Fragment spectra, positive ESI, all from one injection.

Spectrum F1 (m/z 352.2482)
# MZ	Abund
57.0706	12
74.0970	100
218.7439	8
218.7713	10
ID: Ion formula C20H34NO4+; adduct and structure open. It comes off at 646 s.
Peak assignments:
  57.0706: C4H9+
  74.0970: C4H12N+

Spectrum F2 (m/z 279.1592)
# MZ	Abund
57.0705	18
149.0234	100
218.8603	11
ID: Formula C16H22O4, ion [M+H]+. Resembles Dibutyl phthalate (CCCCOC(=O)c1ccccc1C(=O)OCCCC) but not peak for peak; possibly an isomer. It comes off at 651 s.
Peak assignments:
  57.0705: C4H9+
  149.0234: C8H5O3+

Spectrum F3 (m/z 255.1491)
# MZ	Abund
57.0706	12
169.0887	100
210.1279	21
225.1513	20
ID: Likely formula C16H18N2O ([M+H]+, ion C16H19N2O+). Class: Benzene and substituted derivatives. It comes off at 652 s.
Peak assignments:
  57.0706: C4H9+
  169.0887: C12H11N+•
  210.1279: C15H16N+ (loss of CH3NO)
Candidates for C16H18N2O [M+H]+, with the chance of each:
  N-(4-tert-butylphenyl)-N-phenylnitrous amide, CC(C)(C)c1ccc(N(N=O)c2ccccc2)cc1: 0.48
  none of these: 0.52

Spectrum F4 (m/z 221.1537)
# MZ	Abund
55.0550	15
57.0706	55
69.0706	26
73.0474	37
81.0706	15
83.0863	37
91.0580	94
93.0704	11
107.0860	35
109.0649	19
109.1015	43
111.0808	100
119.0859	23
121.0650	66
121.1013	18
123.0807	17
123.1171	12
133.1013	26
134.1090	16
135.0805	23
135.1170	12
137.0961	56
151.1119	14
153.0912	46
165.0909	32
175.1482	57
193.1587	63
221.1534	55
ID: Ion formula C14H21O2+; adduct and structure open. It comes off at 655 s.
Peak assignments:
  55.0550: C4H7+
  57.0706: C4H9+
  69.0706: C5H9+
  81.0706: C6H9+
  83.0863: C6H11+
  93.0704: C7H9+
  107.0860: C8H11+
  109.0649: C7H9O+
  109.1015: C8H13+
  111.0808: C7H11O+
  119.0859: C9H11+
  121.0650: C8H9O+
  121.1013: C9H13+
  123.0807: C8H11O+ (loss of C6H10O)
  123.1171: C9H15+ (loss of C5H6O2)
  133.1013: C10H13+ (loss of C4H8O2)
  134.1090: C10H14+•
  135.0805: C9H11O+ (loss of C5H10O)
  135.1170: C10H15+ (loss of C4H6O2)
  137.0961: C9H13O+ (loss of C5H8O)
  151.1119: C10H15O+ (loss of C4H6O)
  153.0912: C9H13O2+ (loss of C5H8)
  165.0909: C10H13O2+ (loss of C4H8)
  175.1482: C13H19+ (loss of CH2O2)
  193.1587: C13H21O+ (loss of CO)
  221.1534: C14H21O2+ precursor

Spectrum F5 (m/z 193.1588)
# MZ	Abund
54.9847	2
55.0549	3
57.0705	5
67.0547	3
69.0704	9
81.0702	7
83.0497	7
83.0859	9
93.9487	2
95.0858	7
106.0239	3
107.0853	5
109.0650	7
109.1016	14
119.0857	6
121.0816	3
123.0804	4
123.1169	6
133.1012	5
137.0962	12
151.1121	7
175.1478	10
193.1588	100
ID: Ion formula C13H21O+; adduct and structure open. Possibly formed in the source. Possibly an in-source product of F4. It comes off at 657 s.
Peak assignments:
  55.0549: C4H7+
  57.0705: C4H9+
  67.0547: C5H7+
  69.0704: C5H9+
  81.0702: C6H9+
  83.0497: C5H7O+
  83.0859: C6H11+
  95.0858: C7H11+ (loss of C6H10O)
  107.0853: C8H11+ (loss of C5H10O)
  109.0650: C7H9O+ (loss of C6H12)
  109.1016: C8H13+ (loss of C5H8O)
  119.0857: C9H11+ (loss of C4H10O)
  123.0804: C8H11O+ (loss of C5H10)
  123.1169: C9H15+ (loss of C4H6O)
  133.1012: C10H13+ (loss of C3H8O)
  137.0962: C9H13O+ (loss of C4H8)
  151.1121: C10H15O+ (loss of C3H6)
  175.1478: C13H19+ (loss of H2O)
  193.1588: C13H21O+ precursor

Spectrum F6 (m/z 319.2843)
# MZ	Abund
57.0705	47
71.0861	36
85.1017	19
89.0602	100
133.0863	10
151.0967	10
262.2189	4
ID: Putatively Triethylene Glycol Monododecyl Ether (C18H38O4, [M+H]+): CCCCCCCCCCCCOCCOCCOCCO The spectrum does not place double bonds or branches. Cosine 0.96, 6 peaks. It comes off at 661 s.
Peak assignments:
  57.0705: C4H9+
  71.0861: C5H11+
  85.1017: C6H13+
  151.0967: C6H15O4+

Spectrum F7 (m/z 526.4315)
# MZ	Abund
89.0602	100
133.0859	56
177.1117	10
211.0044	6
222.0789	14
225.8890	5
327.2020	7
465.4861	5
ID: Likely formula C27H56O8 ([M+NH4]+, ion C27H60NO8+). Class: Organooxygen compounds. It comes off at 666 s.
Peak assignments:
  327.2020: C14H31O8+
Candidates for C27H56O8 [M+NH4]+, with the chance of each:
  CCCCCCCCCCCCCOCCOCCOCCOCCOCCOCCOCCO: 0.19
  CCCCCCCCCCCC(C)OCCOCCOCCOCCOCCOCCOCCO (in silico): 0.10
  none of these: 0.71

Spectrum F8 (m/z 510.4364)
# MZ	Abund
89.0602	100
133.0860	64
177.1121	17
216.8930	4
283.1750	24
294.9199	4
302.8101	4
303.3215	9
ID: Likely formula C27H56O7 ([M+NH4]+, ion C27H60NO7+). It comes off at 667 s.
Peak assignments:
  283.1750: C12H27O7+
Candidates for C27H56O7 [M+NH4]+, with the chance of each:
  CCCCCCCCCCCCCCCOCCOCCOCCOCCOCCOCCO: 0.36
  CCCCCCCCCCCCCC(C)OCCOCCOCCOCCOCCOCCO (in silico): 0.07
  none of these: 0.57

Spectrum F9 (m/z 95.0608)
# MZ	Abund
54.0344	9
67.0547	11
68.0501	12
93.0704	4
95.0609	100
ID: Ion formula C5H7N2+; adduct and structure open. It comes off at 678 s.
Peak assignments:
  54.0344: C3H4N+ (loss of C2H3N)
  68.0501: C4H6N+ (loss of HCN)
  95.0609: C5H7N2+ precursor

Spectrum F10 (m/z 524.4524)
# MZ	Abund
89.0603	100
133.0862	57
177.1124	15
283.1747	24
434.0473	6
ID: Likely formula C28H58O7 ([M+NH4]+, ion C28H62NO7+). It comes off at 680 s.
Candidates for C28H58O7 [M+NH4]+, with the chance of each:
  CCCCCCCCCCCCCCCCOCCOCCOCCOCCOCCOCCO: 0.45
  CCCCCCCCCCCCCCC(C)OCCOCCOCCOCCOCCOCCO (in silico): 0.04
  none of these: 0.51

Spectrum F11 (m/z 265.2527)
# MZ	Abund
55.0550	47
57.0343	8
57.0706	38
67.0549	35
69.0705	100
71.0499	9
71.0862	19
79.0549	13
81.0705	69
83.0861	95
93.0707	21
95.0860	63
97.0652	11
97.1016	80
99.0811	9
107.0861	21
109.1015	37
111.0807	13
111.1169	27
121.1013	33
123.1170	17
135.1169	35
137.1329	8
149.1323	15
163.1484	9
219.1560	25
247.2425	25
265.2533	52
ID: Likely formula C18H34O2 ([M+H-H2O]+, ion C18H33O+). It comes off at 681 s.
Peak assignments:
  55.0550: C4H7+
  57.0343: C3H5O+
  57.0706: C4H9+
  67.0549: C5H7+
  69.0705: C5H9+
  71.0499: C4H7O+
  71.0862: C5H11+
  79.0549: C6H7+
  81.0705: C6H9+
  83.0861: C6H11+
  93.0707: C7H9+
  95.0860: C7H11+
  97.0652: C6H9O+
  97.1016: C7H13+
  99.0811: C6H11O+
  107.0861: C8H11+
  109.1015: C8H13+
  111.0807: C7H11O+
  111.1169: C8H15+
  121.1013: C9H13+
  123.1170: C9H15+
  135.1169: C10H15+
  137.1329: C10H17+
  149.1323: C11H17+
  163.1484: C12H19+
  247.2425: C18H31+ (loss of H2O)
  265.2533: C18H33O+ precursor

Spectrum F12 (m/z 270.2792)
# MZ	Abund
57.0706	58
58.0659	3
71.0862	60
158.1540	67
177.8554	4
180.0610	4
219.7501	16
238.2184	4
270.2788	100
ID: Likely formula C17H35NO ([M+H]+, ion C17H36NO+). It comes off at 693 s.
Peak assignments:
  57.0706: C4H9+
  58.0659: C3H8N+
  71.0862: C5H11+
  158.1540: C9H20NO+
  270.2788: C17H36NO+ precursor
Candidates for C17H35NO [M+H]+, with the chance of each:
  N,N-bis(2-ethylhexyl)formamide, CCCCC(CC)CN(C=O)CC(CC)CCCC: 0.22
  N,N-dioctylformamide, CCCCCCCCN(C=O)CCCCCCCC: 0.06
  N-octylnonanamide, CCCCCCCCNC(=O)CCCCCCCC: 0.04
  none of these: 0.68

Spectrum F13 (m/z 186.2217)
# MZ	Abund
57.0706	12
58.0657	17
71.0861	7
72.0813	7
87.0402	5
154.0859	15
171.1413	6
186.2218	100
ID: Ion formula C12H28N+; adduct and structure open. It comes off at 695 s.
Peak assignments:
  57.0706: C4H9+
  58.0657: C3H8N+
  71.0861: C5H11+
  72.0813: C4H10N+
  186.2218: C12H28N+ precursor

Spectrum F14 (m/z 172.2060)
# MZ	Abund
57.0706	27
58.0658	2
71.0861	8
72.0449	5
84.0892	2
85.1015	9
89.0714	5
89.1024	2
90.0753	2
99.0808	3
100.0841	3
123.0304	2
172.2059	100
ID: Ion formula C11H26N+; adduct and structure open. Class: Organonitrogen compounds. It comes off at 706 s.
Peak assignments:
  57.0706: C4H9+
  58.0658: C3H8N+
  71.0861: C5H11+
  85.1015: C6H13+ (loss of C5H13N)
  172.2059: C11H26N+ precursor

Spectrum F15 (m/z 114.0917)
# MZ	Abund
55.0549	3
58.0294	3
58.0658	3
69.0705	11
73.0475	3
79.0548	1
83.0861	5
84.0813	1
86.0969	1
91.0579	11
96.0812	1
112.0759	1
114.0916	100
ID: Likely formula C6H11NO ([M+H]+, ion C6H12NO+). It comes off at 710 s.
Peak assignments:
  55.0549: C4H7+ (loss of C2H5NO)
  58.0294: C2H4NO+ (loss of C4H8)
  58.0658: C3H8N+ (loss of C3H4O)
  69.0705: C5H9+ (loss of CH3NO)
  79.0548: C6H7+ (loss of H2O + NH3)
  84.0813: C5H10N+ (loss of CH2O)
  86.0969: C5H12N+ (loss of CO)
  96.0812: C6H10N+ (loss of H2O)
  114.0916: C6H12NO+ precursor
Candidates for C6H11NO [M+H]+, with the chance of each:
  N-Formylpiperidine, O=CN1CCCCC1: 0.37
  Caprolactam, OC1=NCCCCC1: 0.10
  none of these: 0.53

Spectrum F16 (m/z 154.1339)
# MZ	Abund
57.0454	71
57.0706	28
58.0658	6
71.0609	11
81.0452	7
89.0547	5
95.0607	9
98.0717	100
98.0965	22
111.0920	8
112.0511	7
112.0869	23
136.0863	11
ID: Likely formula C8H15N3 ([M+H]+, ion C8H16N3+). It comes off at 710 s.
Peak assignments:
  57.0454: C2H5N2+ (loss of C6H11N)
  57.0706: C4H9+ (loss of C4H7N3)
  58.0658: C3H8N+ (loss of C5H8N2)
  71.0609: C3H7N2+ (loss of C5H9N)
  81.0452: C4H5N2+ (loss of C4H11N)
  95.0607: C5H7N2+ (loss of C3H9N)
  98.0717: C4H8N3+ (loss of C4H8)
  98.0965: C6H12N+ (loss of C2H4N2)
  111.0920: C6H11N2+ (loss of C2H5N)
  112.0869: C5H10N3+ (loss of C3H6)

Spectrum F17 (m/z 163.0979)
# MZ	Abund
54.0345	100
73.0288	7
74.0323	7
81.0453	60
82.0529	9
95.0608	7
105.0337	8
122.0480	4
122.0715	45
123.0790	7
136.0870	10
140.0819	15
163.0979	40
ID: Ion formula C8H11N4+; adduct and structure open. It comes off at 713 s.
Peak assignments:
  54.0345: C3H4N+
  81.0453: C4H5N2+ (loss of C4H6N2)
  95.0608: C5H7N2+ (loss of C3H4N2)
  122.0715: C6H8N3+ (loss of C2H3N)
  136.0870: C7H10N3+ (loss of HCN)
  163.0979: C8H11N4+ precursor

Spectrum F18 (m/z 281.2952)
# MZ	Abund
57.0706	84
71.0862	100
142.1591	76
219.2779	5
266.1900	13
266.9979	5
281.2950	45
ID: Likely formula C18H36N2 ([M+H]+, ion C18H37N2+). Class: Organonitrogen compounds. It comes off at 719 s.
Peak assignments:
  57.0706: C4H9+
  71.0862: C5H11+
  142.1591: C9H20N+
  281.2950: C18H37N2+ precursor

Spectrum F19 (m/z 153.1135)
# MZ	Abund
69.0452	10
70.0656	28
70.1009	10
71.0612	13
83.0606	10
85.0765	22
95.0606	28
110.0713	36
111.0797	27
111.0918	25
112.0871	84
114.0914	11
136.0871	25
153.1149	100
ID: Ion formula C7H13N4+; adduct and structure open. It comes off at 727 s.
Peak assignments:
  69.0452: C3H5N2+ (loss of C4H8N2)
  70.0656: C4H8N+ (loss of C3H5N3)
  71.0612: C3H7N2+ (loss of C4H6N2)
  83.0606: C4H7N2+ (loss of C3H6N2)
  85.0765: C4H9N2+ (loss of C3H4N2)
  95.0606: C5H7N2+ (loss of C2H6N2)
  110.0713: C5H8N3+ (loss of C2H5N)
  111.0918: C6H11N2+ (loss of CH2N2)
  112.0871: C5H10N3+ (loss of C2H3N)
  136.0871: C7H10N3+ (loss of NH3)
  153.1149: C7H13N4+ precursor

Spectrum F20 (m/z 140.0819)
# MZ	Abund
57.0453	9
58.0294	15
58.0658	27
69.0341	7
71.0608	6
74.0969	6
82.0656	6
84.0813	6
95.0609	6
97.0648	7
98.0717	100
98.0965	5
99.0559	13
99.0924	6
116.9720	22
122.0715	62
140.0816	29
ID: Ion formula C6H10N3O+; adduct and structure open. It comes off at 729 s.
Peak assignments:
  57.0453: C2H5N2+ (loss of C4H5NO)
  58.0294: C2H4NO+ (loss of C4H6N2)
  58.0658: C3H8N+ (loss of C3H2N2O)
  69.0341: C4H5O+ (loss of C2H5N3)
  71.0608: C3H7N2+ (loss of C3H3NO)
  82.0656: C5H8N+ (loss of CH2N2O)
  84.0813: C5H10N+ (loss of CN2O)
  95.0609: C5H7N2+ (loss of CH3NO)
  98.0717: C4H8N3+ (loss of C2H2O)
  99.0559: C4H7N2O+ (loss of C2H3N)
  122.0715: C6H8N3+ (loss of H2O)
  140.0816: C6H10N3O+ precursor

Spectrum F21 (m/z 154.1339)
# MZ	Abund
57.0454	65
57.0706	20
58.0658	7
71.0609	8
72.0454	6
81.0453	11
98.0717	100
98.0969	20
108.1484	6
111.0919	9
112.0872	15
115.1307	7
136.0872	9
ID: Likely formula C8H15N3 ([M+H]+, ion C8H16N3+). It comes off at 730 s.
Peak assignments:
  57.0454: C2H5N2+ (loss of C6H11N)
  57.0706: C4H9+ (loss of C4H7N3)
  58.0658: C3H8N+ (loss of C5H8N2)
  71.0609: C3H7N2+ (loss of C5H9N)
  81.0453: C4H5N2+ (loss of C4H11N)
  98.0717: C4H8N3+ (loss of C4H8)
  98.0969: C6H12N+ (loss of C2H4N2)
  111.0919: C6H11N2+ (loss of C2H5N)
  112.0872: C5H10N3+ (loss of C3H6)

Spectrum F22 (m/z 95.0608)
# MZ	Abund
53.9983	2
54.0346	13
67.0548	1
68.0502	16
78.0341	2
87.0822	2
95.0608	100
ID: Ion formula C5H7N2+; adduct and structure open. It comes off at 740 s.
Peak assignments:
  54.0346: C3H4N+ (loss of C2H3N)
  68.0502: C4H6N+ (loss of HCN)
  78.0341: C5H4N+ (loss of NH3)
  95.0608: C5H7N2+ precursor

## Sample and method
Instrument: Q Exactive HF
Preparation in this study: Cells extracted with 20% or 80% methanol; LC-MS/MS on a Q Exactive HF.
Medium: BG11
Run type: medium control
Extract: 20% methanol
Dataset: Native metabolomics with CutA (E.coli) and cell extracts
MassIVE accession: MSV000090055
